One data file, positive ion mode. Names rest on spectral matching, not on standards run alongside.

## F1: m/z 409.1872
peaks = [(70.0654,2),(86.0965,25,"C5H12N+"),(120.0809,4,"C8H10N+"),(136.0759,34,"C8H10NO+"),(144.0809,2),(146.0602,17,"C9H8NO+"),(159.0914,3),(188.0708,100,"C11H10NO2+"),(189.0741,14),(205.0973,31,"C11H13N2O2+"),(206.1007,4),(249.1593,17,"C14H21N2O2+"),(277.1539,4,"C15H21N2O3+"),(297.1071,4)]
Ion formula C22H25N4O4+; adduct and structure open. tR 1.1 min.

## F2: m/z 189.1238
peaks = [(71.0495,4,"C4H7O+"),(72.0811,7,"C4H10N+"),(84.0446,4),(84.0809,8,"C5H10N+"),(86.0965,100,"C5H12N+"),(87.0997,7),(99.0442,4,"C5H7O2+ (C3H10N2O lost)"),(110.0714,6),(129.1024,6,"C6H13N2O+ (C2H4O2 lost)"),(130.0864,5,"C6H12NO2+ (C2H5NO lost)"),(132.1022,61,"C6H14NO2+ (C2H3NO lost)"),(133.1056,5),(143.1181,41,"C7H15N2O+ (CH2O2 lost)"),(144.1219,4)]
Likely formula C8H16N2O3 ([M+H]+, ion C8H17N2O3+). Likely class: Carboxylic acids and derivatives. tR 0.9 min.
Candidates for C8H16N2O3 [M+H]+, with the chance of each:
- Gly-Ile, CCC(C)C(NC(=O)CN)C(=O)O: 15%
- Gly-Leu, CC(C)CC(NC(=O)CN)C(=O)O: 12%
- none of these: 73%

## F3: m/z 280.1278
peaks = [(72.0811,12,"C4H10N+"),(84.0809,7,"C5H10N+"),(86.0965,17,"C5H12N+"),(87.0553,15,"C3H7N2O+"),(115.0503,13,"C4H7N2O2+"),(120.0809,100,"C8H10N+"),(121.0843,9),(136.0621,40,"C7H8N2O+•"),(160.0791,46),(162.0410,28),(166.0863,66,"C9H12NO2+"),(167.0900,7),(177.1024,13,"C10H13N2O+"),(223.1076,8,"C11H15N2O3+ (C2H3NO lost)")]
Likely formula C13H17N3O4 ([M+H]+, ion C13H18N3O4+). Likely class: Carboxylic acids and derivatives. tR 1.2 min.
Candidates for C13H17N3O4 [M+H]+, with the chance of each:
- Gly-Gly-Phe, NCC(=O)NCC(=O)NC(Cc1ccccc1)C(=O)O: 24%
- none of these: 76%

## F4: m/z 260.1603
peaks = [(84.0445,6,"C4H6NO+"),(84.0809,15,"C5H10N+"),(86.0965,100,"C5H12N+"),(87.0997,6),(101.0710,65,"C4H9N2O+"),(129.0660,34,"C5H9N2O2+"),(129.1024,17,"C6H13N2O+"),(130.0865,14,"C6H12NO2+"),(132.1021,62,"C6H14NO2+"),(133.1056,5),(143.1181,15,"C7H15N2O+"),(147.1130,22,"C6H15N2O2+"),(189.1235,12,"C8H17N2O3+ (C3H5NO lost)"),(197.1285,5,"C10H17N2O2+ (CH5NO2 lost)")]
Likely formula C11H21N3O4 ([M+H]+, ion C11H22N3O4+). Likely class: Carboxylic acids and derivatives. tR 0.9 min.

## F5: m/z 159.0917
peaks = [(55.9349,17),(72.0810,26),(84.0809,24),(86.0965,20),(113.9638,12),(114.0914,12),(118.0652,84,"C8H8N+ (C2H3N lost)"),(128.9509,19),(130.0654,21,"C9H8N+ (CH3N lost)"),(130.0864,12),(132.0810,92,"C9H10N+ (HCN lost)"),(135.9455,10),(146.9615,14),(159.0916,100,"C10H11N2+ precursor")]
Ion formula C10H11N2+; adduct and structure open. tR 1.1 min.

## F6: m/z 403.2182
peaks = [(70.0654,26,"C4H8N+"),(72.0811,100,"C4H10N+"),(74.0603,13,"C3H8NO+"),(84.0444,11,"C4H6NO+"),(86.0965,89,"C5H12N+"),(102.0550,15,"C4H8NO2+"),(171.1493,11,"C9H19N2O+"),(173.0924,13,"C7H13N2O3+"),(187.1080,15,"C8H15N2O3+"),(189.1238,11,"C8H17N2O3+"),(201.0873,14,"C8H13N2O4+"),(201.1235,13,"C9H17N2O3+"),(203.1032,15,"C8H15N2O4+"),(203.1391,12,"C9H19N2O3+")]
Likely formula C17H30N4O7 ([M+H]+, ion C17H31N4O7+). tR 0.9 min.

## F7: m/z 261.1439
peaks = [(84.0445,17,"C4H6NO+"),(84.0809,8),(86.0965,100,"C5H12N+"),(87.0997,5),(101.0709,4),(129.1023,5),(130.0500,7,"C5H8NO3+"),(130.0865,5),(132.1021,37,"C6H14NO2+"),(147.1129,5),(150.0584,5),(198.1127,7,"C10H16NO3+ (CH5NO2 lost)"),(244.1174,5,"C11H18NO5+ (NH3 lost)"),(261.1451,5,"C11H21N2O5+ precursor")]
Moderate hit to gamma-Glutamylleucine, CC(C)CC(N=C(O)CCC(N)C(=O)O)C(=O)O; C11H20N2O5 as [M+H]+. The formula is firmer than the structure. Compound class: Organic acids and derivatives > Carboxylic acids and derivatives. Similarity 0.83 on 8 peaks. tR 1.2 min.

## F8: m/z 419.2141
peaks = [(60.0448,20,"C2H6NO+"),(72.0810,65,"C4H10N+"),(84.0444,16,"C4H6NO+"),(86.0965,66,"C5H12N+"),(102.0550,48,"C4H8NO2+"),(110.0713,16,"C5H8N3+"),(132.1021,53,"C6H14NO2+"),(155.0815,26,"C7H11N2O2+"),(173.0922,69,"C7H13N2O3+"),(173.1285,69,"C8H17N2O2+"),(201.0872,57,"C8H13N2O4+"),(201.1237,45,"C9H17N2O3+"),(219.1339,100,"C9H19N2O4+"),(288.1234,17,"C16H18NO4+")]
Likely formula C17H30N4O8 ([M+H]+, ion C17H31N4O8+). Likely class: Polypeptides. tR 1.2 min.

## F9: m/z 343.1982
peaks = [(70.0654,100,"C4H8N+"),(72.0811,50,"C4H10N+"),(84.0453,15,"C4H6NO+"),(84.0809,15,"C5H10N+"),(86.0965,66,"C5H12N+"),(110.0714,14,"C5H8N3+"),(112.0507,17,"C4H6N3O+"),(116.0707,70,"C5H10NO2+"),(129.1025,20,"C6H13N2O+"),(229.1547,40,"C11H21N2O3+"),(231.0973,18,"C9H15N2O5+"),(239.1388,19,"C12H19N2O3+"),(267.1331,15,"C13H19N2O4+ (C2H8N2O lost)"),(309.1443,30)]
Likely formula C15H26N4O5 ([M+H]+, ion C15H27N4O5+). tR 1.1 min.

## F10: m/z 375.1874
peaks = [(70.0654,20,"C4H8N+"),(72.0811,30,"C4H10N+"),(84.0445,31,"C4H6NO+"),(86.0965,100,"C5H12N+"),(87.0553,22,"C3H7N2O+"),(102.0550,37,"C4H8NO2+"),(129.1024,17,"C6H13N2O+"),(132.1021,46,"C6H14NO2+"),(181.0609,22,"C8H9N2O3+"),(199.0717,17,"C8H11N2O4+"),(201.1236,18,"C9H17N2O3+"),(216.1011,25,"C13H14NO2+"),(226.0823,24,"C9H12N3O4+"),(244.0923,27,"C9H14N3O5+")]
Likely formula C15H26N4O7 ([M+H]+, ion C15H27N4O7+). tR 1.0 min.
Candidates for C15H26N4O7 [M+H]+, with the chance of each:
- Asn-Glu-Ile, CCC(C)C(NC(=O)C(CCC(=O)O)NC(=O)C(N)CC(N)=O)C(=O)O: 9%
- Asn-Glu-Leu, CC(C)CC(NC(=O)C(CCC(=O)O)NC(=O)C(N)CC(N)=O)C(=O)O: 6%
- none of these: 85%

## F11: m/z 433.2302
peaks = [(70.0655,25,"C4H8N+"),(72.0811,84,"C4H10N+"),(74.0603,23,"C3H8NO+"),(86.0965,100,"C5H12N+"),(102.0550,15,"C4H8NO2+"),(110.0714,19,"C5H8N3+"),(129.1026,11,"C6H13N2O+"),(132.1037,13),(157.1357,13),(187.1108,20),(201.1235,19,"C9H17N2O3+"),(203.1059,12,"C13H15O2+"),(219.1345,15,"C9H19N2O4+"),(231.0972,16,"C9H15N2O5+")]
Likely formula C18H32N4O8 ([M+H]+, ion C18H33N4O8+). tR 1.0 min.

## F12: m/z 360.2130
peaks = [(72.0811,40,"C4H10N+"),(86.0965,100,"C5H12N+"),(87.0997,5),(129.1024,3),(130.0501,4,"C5H8NO3+"),(147.1130,3),(148.0606,14,"C5H10NO4+"),(185.1651,59,"C10H21N2O+"),(186.1686,8),(187.1443,5,"C9H19N2O2+"),(213.1600,23,"C11H21N2O2+"),(214.1635,3),(247.1288,6,"C10H19N2O5+"),(261.1440,4)]
Likely formula C16H29N3O6 ([M+H]+, ion C16H30N3O6+). Likely class: Polypeptides. tR 0.8 min.
Candidates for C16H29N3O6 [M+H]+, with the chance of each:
- Ile-Val-Glu, CCC(C)C(N)C(=O)NC(C(=O)NC(CCC(=O)O)C(=O)O)C(C)C: 48%
- Leu-Val-Glu, CC(C)CC(N)C(=O)NC(C(=O)NC(CCC(=O)O)C(=O)O)C(C)C: 6%
- Val-Ile-Glu, CCC(C)C(NC(=O)C(N)C(C)C)C(=O)NC(CCC(=O)O)C(=O)O: 4%
- none of these: 42%

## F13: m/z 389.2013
peaks = [(72.0811,100,"C4H10N+"),(84.0445,31,"C4H6NO+"),(86.0965,81,"C5H12N+"),(102.0550,28,"C4H8NO2+"),(116.0707,16,"C5H10NO2+"),(129.0660,23,"C5H9N2O2+"),(129.1024,13,"C6H13N2O+"),(132.1021,43,"C6H14NO2+"),(149.0235,45,"C8H5O3+"),(212.1032,13,"C9H14N3O3+"),(230.1386,28,"C11H20NO4+"),(243.1337,16,"C11H19N2O4+"),(307.1643,35),(355.1866,32)]
Likely formula C16H28N4O7 ([M+H]+, ion C16H29N4O7+). tR 1.2 min.

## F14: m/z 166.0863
peaks = [(84.0809,7),(84.9598,14),(86.0965,5),(102.9703,4),(103.0542,3,"C8H7+ (CH5NO2 lost)"),(120.0809,100,"C8H10N+ (CH2O2 lost)"),(120.9809,2),(121.0843,11),(129.1024,3),(130.0866,4),(131.0493,3,"C9H7O+ (H2O + NH3 lost)"),(142.9672,2),(147.1129,3),(166.0861,3,"C9H12NO2+ precursor")]
C9H11NO2, [M+H]+: Phenylalanine or an isomer (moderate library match). NC(Cc1ccccc1)C(=O)O. (Carboxylic acids and derivatives). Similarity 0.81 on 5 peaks. tR 1.1 min.

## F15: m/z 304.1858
peaks = [(72.0810,30,"C4H10N+"),(74.0603,39,"C3H8NO+"),(86.0965,40,"C5H12N+"),(100.0757,35,"C5H10NO+"),(101.0710,11,"C4H9N2O+"),(110.0601,9,"C6H8NO+"),(127.0867,14,"C6H11N2O+"),(129.1024,16,"C6H13N2O+"),(132.1021,25,"C6H14NO2+"),(145.0973,100,"C6H13N2O2+"),(150.0583,14),(159.1126,9,"C7H15N2O2+"),(173.0922,68,"C7H13N2O3+"),(233.1494,12,"C10H21N2O4+ (C3H5NO lost)")]
Likely formula C13H25N3O5 ([M+H]+, ion C13H26N3O5+). tR 1.2 min.
Candidates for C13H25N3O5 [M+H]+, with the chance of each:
- Thr-Ala-Ile, CCC(C)C(NC(=O)C(C)NC(=O)C(N)C(C)O)C(=O)O: 9%
- Thr-Ala-Leu, CC(C)CC(NC(=O)C(C)NC(=O)C(N)C(C)O)C(=O)O: 5%
- Ala-Thr-Ile, CCC(C)C(NC(=O)C(NC(=O)C(C)N)C(C)O)C(=O)O: 3%
- none of these: 83%

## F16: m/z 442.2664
peaks = [(70.0654,68,"C4H8N+"),(71.0688,3),(72.0810,6,"C4H10N+"),(86.0965,17,"C5H12N+"),(116.0707,4),(133.0610,9,"C4H9N2O3+"),(185.1651,8,"C10H21N2O+"),(213.0872,13,"C9H13N2O4+"),(213.1599,3),(230.1135,100,"C9H16N3O4+"),(231.1167,11)]
Likely formula C20H35N5O6 ([M+H]+, ion C20H36N5O6+). tR 0.8 min.
Candidates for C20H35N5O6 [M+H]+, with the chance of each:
- CC(C)CC(N)C(=O)NC(C(=O)N1CCCC1C(=O)NC(CC(N)=O)C(=O)O)C(C)C (in silico): 7%
- CCC(C)C(N)C(=O)NC(C(=O)N1CCCC1C(=O)NC(CC(N)=O)C(=O)O)C(C)C (in silico): 4%
- none of these: 89%

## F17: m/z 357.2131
peaks = [(70.0654,43,"C4H8N+"),(72.0810,11,"C4H10N+"),(84.0809,7,"C5H10N+"),(86.0965,100,"C5H12N+"),(110.0713,8,"C5H8N3+"),(116.0707,7,"C5H10NO2+"),(129.1024,9,"C6H13N2O+"),(131.1197,7),(133.0610,12,"C4H9N2O3+"),(147.1129,7,"C6H15N2O2+"),(199.1808,21,"C11H23N2O+"),(227.1752,10,"C12H23N2O2+"),(242.1496,9,"C11H20N3O3+"),(245.1129,39,"C10H17N2O5+")]
Likely formula C16H28N4O5 ([M+H]+, ion C16H29N4O5+). tR 1.0 min.

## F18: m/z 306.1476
peaks = [(56.0499,5,"C3H6N+"),(70.0654,5,"C4H8N+"),(72.0810,49,"C4H10N+"),(86.0965,9,"C5H12N+"),(104.0528,19,"C4H10NS+"),(120.0809,4,"C8H10N+"),(129.1024,100,"C6H13N2O+"),(130.1062,7),(133.0320,14,"C5H9O2S+"),(150.0584,49,"C5H12NO2S+"),(157.0972,21,"C7H13N2O2+"),(207.0802,5,"C7H15N2O3S+ (C5H9NO lost)"),(272.1486,7),(290.1598,5)]
Likely formula C12H23N3O4S ([M+H]+, ion C12H24N3O4S+). Likely class: Carboxylic acids and derivatives. tR 1.1 min.
Candidates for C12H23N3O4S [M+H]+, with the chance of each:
- Val-Gly-Met, CSCCC(NC(=O)CNC(=O)C(N)C(C)C)C(=O)O: 23%
- Gly-Val-Met, CSCCC(NC(=O)C(NC(=O)CN)C(C)C)C(=O)O: 10%
- none of these: 67%

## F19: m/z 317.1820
peaks = [(72.0810,20,"C4H10N+"),(75.0555,16,"C2H7N2O+"),(84.0445,13,"C4H6NO+"),(86.0965,100,"C5H12N+"),(102.0550,15,"C4H8NO2+"),(132.1021,44,"C6H14NO2+"),(141.0661,55,"C6H9N2O2+"),(143.1181,37,"C7H15N2O+"),(159.0764,43,"C6H11N2O3+"),(169.0608,17,"C7H9N2O3+"),(173.1286,31,"C8H17N2O2+"),(186.0876,30,"C7H12N3O3+"),(187.0717,33,"C7H11N2O4+"),(201.1237,16,"C9H17N2O3+")]
Likely formula C13H24N4O5 ([M+H]+, ion C13H25N4O5+). tR 0.9 min.
Candidates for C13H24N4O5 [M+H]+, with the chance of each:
- Gln-Gly-Leu, CC(C)CC(NC(=O)CNC(=O)C(N)CCC(N)=O)C(=O)O: 5%
- Gln-Gly-Ile, CCC(C)C(NC(=O)CNC(=O)C(N)CCC(N)=O)C(=O)O: 5%
- none of these: 90%

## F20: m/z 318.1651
peaks = [(72.0810,65,"C4H10N+"),(84.0445,22,"C4H6NO+"),(86.0965,100,"C5H12N+"),(116.0707,23,"C5H10NO2+"),(132.1021,61,"C6H14NO2+"),(141.0661,53,"C6H9N2O2+"),(143.1180,73,"C7H15N2O+"),(150.0583,23),(159.0784,50,"C9H9N3+•"),(171.1127,24,"C8H15N2O2+"),(173.1286,55,"C8H17N2O2+"),(187.0715,39,"C7H11N2O4+"),(189.0873,22,"C7H13N2O4+"),(189.1234,20,"C8H17N2O3+")]
Likely formula C13H23N3O6 ([M+H]+, ion C13H24N3O6+). tR 1.1 min.

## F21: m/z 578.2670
peaks = [(60.0448,27,"C2H6NO+"),(84.0444,24,"C4H6NO+"),(86.0965,100,"C5H12N+"),(102.0550,18,"C4H8NO2+"),(155.1180,14,"C8H15N2O+"),(173.1285,58,"C8H17N2O2+"),(195.0767,11,"C9H11N2O3+"),(201.1236,19,"C9H17N2O3+"),(231.0974,17,"C9H15N2O5+"),(241.0816,25,"C10H13N2O5+"),(259.0921,14,"C10H15N2O6+"),(310.1023,21,"C13H16N3O6+"),(328.1133,28,"C13H18N3O7+"),(346.1243,13,"C13H20N3O8+")]
Likely formula C23H39N5O12 ([M+H]+, ion C23H40N5O12+). Likely class: Polypeptides. tR 1.0 min.
Candidates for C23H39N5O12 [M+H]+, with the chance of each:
- CCC(C)C(NC(=O)C(CO)NC(=O)C(CCC(=O)O)NC(=O)C(N)CCC(=O)O)C(=O)NC(C(=O)O)C(C)O (in silico): 10%
- none of these: 90%

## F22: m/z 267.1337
peaks = [(56.0500,8,"C3H6N+"),(72.0810,27,"C4H10N+"),(74.0603,100,"C3H8NO+"),(110.0714,16),(113.9638,20),(120.0809,37,"C8H10N+"),(131.9744,9),(137.0599,18,"C8H9O2+"),(166.0863,54,"C9H12NO2+"),(179.0705,8,"C10H11O3+ (C3H8N2O lost)"),(221.1284,8,"C12H17N2O2+ (CH2O2 lost)"),(250.1436,36),(251.1475,8),(267.1337,12,"C13H19N2O4+ precursor")]
[M+H]+ of C13H18N2O4. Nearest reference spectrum H-Thr-Phe-OH, CC(O)C(N)C(=O)NC(Cc1ccccc1)C(=O)O; the fit is partial, so an isomer is as likely. Belongs to Carboxylic acids and derivatives. tR 1.1 min.

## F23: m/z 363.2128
peaks = [(72.0810,7,"C4H10N+"),(86.0965,34,"C5H12N+"),(96.0443,17,"C5H6NO+"),(164.1071,45,"C10H14NO+"),(165.1106,6),(166.1227,18,"C10H16NO+"),(182.1178,7,"C10H16NO2+"),(196.0971,8,"C10H14NO3+"),(200.1284,36,"C10H18NO3+"),(263.1750,8,"C15H23N2O2+"),(309.1801,100,"C16H25N2O4+ (3 H2O lost)"),(310.1832,25),(327.1913,12,"C16H27N2O5+ (2 H2O lost)"),(345.2020,6,"C16H29N2O6+ (H2O lost)")]
Likely formula C16H30N2O7 ([M+H]+, ion C16H31N2O7+). tR 1.0 min.

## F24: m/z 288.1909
peaks = [(60.0448,6,"C2H6NO+"),(72.0810,67,"C4H10N+"),(74.0602,11,"C3H8NO+"),(86.0601,6,"C4H8NO+"),(86.0965,30,"C5H12N+"),(113.0710,7,"C5H9N2O+"),(118.0863,6,"C5H12NO2+"),(131.0817,26,"C5H11N2O2+"),(132.1021,17,"C6H14NO2+"),(143.1180,100,"C7H15N2O+"),(144.1217,9),(159.0764,23,"C6H11N2O3+"),(171.1128,34,"C8H15N2O2+"),(219.1338,6,"C9H19N2O4+ (C4H7N lost)")]
Likely formula C13H25N3O4 ([M+H]+, ion C13H26N3O4+). tR 1.0 min.
Candidates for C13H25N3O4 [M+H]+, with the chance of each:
- Ala-Val-Val, CC(N)C(=O)NC(C(=O)NC(C(=O)O)C(C)C)C(C)C: 35%
- Val-Ala-Val, CC(NC(=O)C(N)C(C)C)C(=O)NC(C(=O)O)C(C)C: 4%
- none of these: 61%

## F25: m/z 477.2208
peaks = [(72.0810,43,"C4H10N+"),(74.0603,33,"C3H8NO+"),(86.0965,94,"C5H12N+"),(102.0550,29,"C4H8NO2+"),(150.0915,45,"C9H12NO+"),(164.1070,31,"C10H14NO+"),(183.1130,43,"C9H15N2O2+"),(186.1125,33,"C9H16NO3+"),(203.1032,73,"C8H15N2O4+"),(229.1184,71,"C10H17N2O4+"),(231.0974,62,"C9H15N2O5+"),(263.1751,100,"C15H23N2O2+"),(291.1698,32,"C16H23N2O3+"),(424.2076,39)]
Likely formula C19H32N4O10 ([M+H]+, ion C19H33N4O10+). Likely class: Polypeptides. tR 0.8 min.
Candidates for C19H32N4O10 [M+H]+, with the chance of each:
- CC(C)C(NC(=O)C(CCC(=O)O)NC(=O)C(CCC(=O)O)NC(=O)C(N)C(C)O)C(=O)O (in silico): 14%
- none of these: 86%

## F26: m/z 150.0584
peaks = [(56.0500,80,"C3H6N+ (C2H6O2S lost)"),(61.0111,28,"C2H5S+ (C3H7NO2 lost)"),(72.0447,10),(74.0603,8,"C3H8NO+ (C2H4OS lost)"),(84.0808,8),(87.0264,10,"C4H7S+ (CH5NO2 lost)"),(102.0550,25,"C4H8NO2+ (CH4S lost)"),(104.0528,100,"C4H10NS+ (CH2O2 lost)"),(107.0492,8),(122.0194,8),(128.0192,11),(132.0656,8),(133.0320,64,"C5H9O2S+ (NH3 lost)"),(150.0561,19)]
Level 3: C5H11NO2S | [M+H]+ | Methionine or isomer | CSCCC(N)C(=O)O. (Organic acids and derivatives / Carboxylic acids and derivatives). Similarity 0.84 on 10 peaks. tR 0.9 min.

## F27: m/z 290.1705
peaks = [(60.0448,11,"C2H6NO+"),(74.0602,15,"C3H8NO+"),(86.0601,19,"C4H8NO+"),(86.0965,50,"C5H12N+"),(87.0553,7,"C3H7N2O+"),(113.0710,21,"C5H9N2O+"),(131.0817,100,"C5H11N2O2+"),(132.0868,6),(132.1020,43,"C6H14NO2+"),(141.0660,5,"C6H9N2O2+"),(143.1180,5,"C7H15N2O+"),(159.0764,62,"C6H11N2O3+"),(203.1392,6,"C9H19N2O3+ (C3H5NO2 lost)"),(272.1599,9,"C12H22N3O4+ (H2O lost)")]
Likely formula C12H23N3O5 ([M+H]+, ion C12H24N3O5+). Likely class: Carboxylic acids and derivatives. tR 0.9 min.
Candidates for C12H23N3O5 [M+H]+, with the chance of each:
- Gly-Thr-Leu, CC(C)CC(NC(=O)C(NC(=O)CN)C(C)O)C(=O)O: 12%
- Ser-Ala-Leu, CC(C)CC(NC(=O)C(C)NC(=O)C(N)CO)C(=O)O: 3%
- none of these: 85%

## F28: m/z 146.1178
peaks = [(69.0702,3),(72.0810,7,"C4H10N+ (C3H6O2 lost)"),(84.0445,22,"C4H6NO+ (C3H10O lost)"),(84.0809,30,"C5H10N+ (C2H6O2 lost)"),(86.0965,100,"C5H12N+ (C2H4O2 lost)"),(87.0997,7),(102.0550,7,"C4H8NO2+ (C3H8 lost)"),(130.0501,10),(130.0865,13,"C6H12NO2+ (CH4 lost)"),(146.1177,4,"C7H16NO2+ precursor")]
Ion formula C7H16NO2+; adduct and structure open. Likely class: Carboxylic acids and derivatives. tR 1.0 min.

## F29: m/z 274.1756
peaks = [(70.0654,7,"C4H8N+"),(72.0811,100,"C4H10N+"),(86.0965,49,"C5H12N+"),(115.0867,84,"C5H11N2O+"),(116.0902,6),(118.0863,14,"C5H12NO2+"),(129.1024,42,"C6H13N2O+"),(132.1021,43,"C6H14NO2+"),(133.0320,6),(143.0817,52,"C6H11N2O2+"),(157.0972,20,"C7H13N2O2+"),(157.1334,8,"C8H17N2O+"),(175.1074,19,"C7H15N2O3+ (C5H9NO lost)"),(203.1392,16,"C9H19N2O3+ (C3H5NO lost)")]
Likely formula C12H23N3O4 ([M+H]+, ion C12H24N3O4+). tR 1.1 min.

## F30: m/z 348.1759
peaks = [(70.0654,17,"C4H8N+"),(72.0810,17,"C4H10N+"),(74.0603,56,"C3H8NO+"),(86.0965,67,"C5H12N+"),(101.0710,17,"C4H9N2O+"),(129.0660,31,"C5H9N2O2+"),(132.1021,46,"C6H14NO2+"),(171.0764,64,"C7H11N2O3+"),(173.1286,57,"C8H17N2O2+"),(189.0872,80,"C7H13N2O4+"),(201.1236,31,"C9H17N2O3+"),(217.0819,100,"C8H13N2O5+"),(247.1285,19,"C10H19N2O5+"),(304.1742,44)]
Likely formula C14H25N3O7 ([M+H]+, ion C14H26N3O7+). tR 1.1 min.

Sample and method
Organism: Mus musculus
Mass spectrometer: Q-Exactive
Preparation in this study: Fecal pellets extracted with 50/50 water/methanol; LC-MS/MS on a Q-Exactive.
Cage: 6
Extract: 50/50 water/methanol
Latitude and longitude as deposited: 32.84 N, 117.26 W
Genotype: LDLR knockout
Material: feces
Dose: 6 weeks
Medium: high-fat diet
Setting: In chamber
Time: collection 3
Treatment: intermittent hypoxia (IHH)
Project: Mouse Fecal Metabolites
